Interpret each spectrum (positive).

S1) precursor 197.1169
msms = {56.9651: 6, 69.0700: (5, "C5H9+"), 81.0334: (8, "C5H5O+"), 91.0543: (41, "C7H7+"), 95.0853: (9, "C7H11+"), 100.0022: 5, 105.0039: 4, 105.0697: (6, "C8H9+ loss of C3H8O3"), 107.0849: 4, 109.0643: (6, "C7H9O+ loss of C4H8O2"), 109.1011: (100, "C8H13+ loss of C3H4O3"), 122.0961: 6, 127.1114: (25, "C8H15O+ loss of C3H2O2"), 134.1103: 5, 137.0966: (5, "C9H13O+ loss of C2H4O2"), 144.1405: 4, 152.1428: 4, 155.0846: 9, 165.1745: 5, 168.1015: 6, 169.1005: 5, 193.8619: 4}
Assignment: The ion is C11H17O3+. (p = 0.98). Eluted at 189 s.

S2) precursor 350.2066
msms = {83.0602: (11, "C4H7N2+"), 86.0966: (8, "C5H12N+"), 95.0604: (9, "C5H7N2+"), 104.1068: (12, "C5H14NO+"), 122.0709: (14, "C6H8N3+"), 124.0867: (35, "C6H10N3+"), 297.6899: 7, 304.2017: (88, "C17H26N3O2+ loss of CH2O2"), 350.2061: (100, "C18H28N3O4+ precursor")}
Assignment: The ion is C18H28N3O4+. (p = 0.92). Eluted at 189 s.

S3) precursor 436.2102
msms = {55.0183: 3, 55.0547: 2, 62.9902: 1, 69.0701: (61, "C5H9+"), 74.0060: (7, "C2H4NS+"), 76.0216: 3, 76.0395: 1, 84.0444: (16, "C4H6NO+"), 86.0964: 1, 87.0263: (15, "C4H7S+"), 88.0214: 3, 109.1011: 3, 111.1166: (11, "C8H15+"), 112.0391: (12, "C5H6NO2+"), 116.0162: (16, "C4H6NOS+"), 129.0656: (12, "C5H9N2O2+"), 130.0497: (69, "C5H8NO3+"), 143.0886: (23, "C8H15S+"), 144.0110: (19, "C5H6NO2S+"), 145.0606: (11, "C5H9N2O3+"), 159.0835: (16, "C8H15OS+"), 161.0993: (28, "C8H17OS+"), 162.0217: (100, "C5H8NO3S+"), 169.1042: (16, "C10H17S+"), 177.0325: 7, 186.1312: (8, "C10H20NS+"), 187.1149: (24, "C10H19OS+"), 204.1410: (7, "C10H22NOS+"), 272.1307: (39, "C13H22NO3S+"), 289.1575: (8, "C13H25N2O3S+"), 290.1411: (40, "C13H24NO4S+"), 291.1436: 3, 307.1674: (16, "C13H27N2O4S+"), 308.1707: 1, 361.1781: (20, "C16H29N2O5S+ loss of C2H5NO2"), 436.2091: (4, "C18H34N3O7S+ precursor")}
Assignment: Ion C18H34N3O7S+, likely [M+H]+ of C18H33N3O7S; structure open. Likely class: Carboxylic acids and derivatives. (p = 0.99). Eluted at 193 s.

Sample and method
Organism: Mus musculus
MS platform: Q Exactive
Study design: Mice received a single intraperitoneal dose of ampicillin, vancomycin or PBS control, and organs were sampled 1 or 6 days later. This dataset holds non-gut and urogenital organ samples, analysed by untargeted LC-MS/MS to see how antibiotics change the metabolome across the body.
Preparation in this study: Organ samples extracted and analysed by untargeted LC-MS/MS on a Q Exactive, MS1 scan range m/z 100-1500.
Material: liver
Sex: female
Title: ABX 3D Mouse Plates 22-28
Tags: 3DMouse
Accession: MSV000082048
